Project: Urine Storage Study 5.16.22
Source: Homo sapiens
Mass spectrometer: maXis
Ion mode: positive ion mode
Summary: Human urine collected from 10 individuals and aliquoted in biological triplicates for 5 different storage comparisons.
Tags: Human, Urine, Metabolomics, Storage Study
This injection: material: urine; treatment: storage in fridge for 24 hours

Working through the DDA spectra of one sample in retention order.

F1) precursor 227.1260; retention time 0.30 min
114.067 100 C4H8N3O+ (loss of C4H7N3O)
115.069 4
142.087 19
-> Ion formula C8H15N6O2+; adduct and structure open.

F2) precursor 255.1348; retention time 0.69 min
84.045 6 C4H6NO+ (loss of C8H13NO3)
84.082 17 C5H10N+ (loss of C7H9NO4)
94.066 6 C6H8N+ (loss of C6H11NO4)
96.082 4 C6H10N+ (loss of C6H9NO4)
108.044 6 C6H6NO+ (loss of C6H13NO3)
120.082 5 C8H10N+ (loss of C4H9NO4)
121.028 9 C7H5O2+ (loss of C5H14N2O2)
130.050 10 C5H8NO3+ (loss of C7H11NO)
132.081 8 C9H10N+ (loss of C3H9NO4)
133.088 14 C9H11N+•
134.096 9
143.074 6
146.097 8 C10H12N+ (loss of C2H7NO4)
148.113 100 C10H14N+ (loss of C2H5NO4)
149.116 9
158.096 9 C11H12N+ (loss of CH7NO4)
160.100 5
163.124 5 C10H15N2+ (loss of C2H4O4)
175.123 25 C11H15N2+ (loss of CH4O4)
176.109 4 C11H14NO+ (loss of CH5NO3)
192.103 8 C11H14NO2+ (loss of CH5NO2)
237.125 5 C12H17N2O3+ (loss of H2O)
-> Ion C12H19N2O4+, likely [M+H]+ of C12H18N2O4; structure open.
Possible structures for C12H18N2O4 [M+H]+ (probability): pyrraline, NC(CCCCn1c(C=O)ccc1CO)C(=O)O 0.30 | none of these 0.70

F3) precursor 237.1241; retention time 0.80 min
77.040 9 C6H5+ (loss of C6H12N2O3)
84.081 6 C5H10N+ (loss of C7H7NO3)
95.051 6
105.034 100 C7H5O+ (loss of C5H12N2O2)
120.080 10 C8H10N+ (loss of C4H7NO3)
132.081 11 C9H10N+ (loss of C3H7NO3)
133.087 11
134.097 6 C9H12N+ (loss of C3H5NO3)
143.073 5
146.096 6
148.112 55 C10H14N+ (loss of C2H3NO3)
149.115 6
158.096 5 C11H12N+ (loss of CH5NO3)
175.124 15 C11H15N2+ (loss of CH2O3)
-> Ion C12H17N2O3+, likely [M+H]+ of C12H16N2O3; structure open.
Possible structures for C12H16N2O3 [M+H]+ (probability): n5-benzoylornithine, NC(CCCNC(=O)c1ccccc1)C(=O)O 0.07 | 5-amino-2-benzamidopentanoic acid, NCCCC(NC(=O)c1ccccc1)C(=O)O 0.03 | none of these 0.90
